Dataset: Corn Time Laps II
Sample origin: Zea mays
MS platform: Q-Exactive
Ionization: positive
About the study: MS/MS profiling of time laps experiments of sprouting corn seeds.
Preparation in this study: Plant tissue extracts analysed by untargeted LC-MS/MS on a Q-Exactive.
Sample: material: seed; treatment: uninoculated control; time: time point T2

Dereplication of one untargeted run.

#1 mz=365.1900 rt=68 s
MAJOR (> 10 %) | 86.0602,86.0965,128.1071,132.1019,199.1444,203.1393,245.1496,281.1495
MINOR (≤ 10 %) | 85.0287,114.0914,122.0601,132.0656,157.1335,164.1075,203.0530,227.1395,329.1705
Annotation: Ion C15H29N2O8+, likely [M+H]+ of C15H28N2O8; structure open. Likely class: Carboxylic acids and derivatives. Estimated probability 0.94.
Peak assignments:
85.0287: C4H5O2+
86.0602: C4H8NO+
86.0965: C5H12N+
114.0914: C6H12NO+
122.0601: C7H8NO+
128.1071: C7H14NO+
132.0656: C5H10NO3+
132.1019: C6H14NO2+
157.1335: C8H17N2O+
164.1075: C10H14NO+
199.1444: C10H19N2O2+
203.1393: C9H19N2O3+
227.1395: C11H19N2O3+
245.1496: C11H21N2O4+
281.1495: C14H21N2O4+ (CH8O4 lost)
329.1705: C15H25N2O6+ (2 H2O lost)

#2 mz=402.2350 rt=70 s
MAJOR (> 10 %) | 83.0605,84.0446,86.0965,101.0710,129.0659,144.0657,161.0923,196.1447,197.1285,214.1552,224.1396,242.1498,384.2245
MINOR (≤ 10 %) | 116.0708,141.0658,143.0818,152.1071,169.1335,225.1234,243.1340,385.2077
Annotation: Ion C17H32N5O6+, likely [M+H]+ of C17H31N5O6; structure open. Likely class: Polypeptides. Estimated probability 1.00.
Ranked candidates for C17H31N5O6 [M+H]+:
0.19 COC(=O)C(CCC(N)=O)NC(=O)C(CC(C)C)NC(=O)C(N)CCC(N)=O (in silico)
0.81 something else
Peak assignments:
83.0605: C4H7N2+
84.0446: C4H6NO+
86.0965: C5H12N+
101.0710: C4H9N2O+
116.0708: C5H10NO2+
129.0659: C5H9N2O2+
141.0658: C6H9N2O2+
143.0818: C6H11N2O2+
144.0657: C6H10NO3+
152.1071: C9H14NO+
161.0923: C6H13N2O3+
169.1335: C9H17N2O+
196.1447: C10H18N3O+
197.1285: C10H17N2O2+
214.1552: C10H20N3O2+
224.1396: C11H18N3O2+
225.1234: C11H17N2O3+
242.1498: C11H20N3O3+
243.1340: C11H19N2O4+
384.2245: C17H30N5O5+ (H2O lost)
385.2077: C17H29N4O6+ (NH3 lost)

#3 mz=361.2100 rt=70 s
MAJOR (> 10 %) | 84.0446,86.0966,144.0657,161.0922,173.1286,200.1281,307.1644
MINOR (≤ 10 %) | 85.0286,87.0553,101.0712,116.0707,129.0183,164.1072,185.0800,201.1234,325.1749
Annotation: Ion C15H29N4O6+, likely [M+H]+ of C15H28N4O6; structure open. Estimated probability 0.99.
Peak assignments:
84.0446: C4H6NO+
85.0286: C4H5O2+
86.0966: C5H12N+
87.0553: C3H7N2O+
101.0712: C4H9N2O+
116.0707: C5H10NO2+
129.0183: C5H5O4+
144.0657: C6H10NO3+
161.0922: C6H13N2O3+
164.1072: C10H14NO+
173.1286: C8H17N2O2+
185.0800: C9H13O4+
200.1281: C10H18NO3+
201.1234: C9H17N2O3+
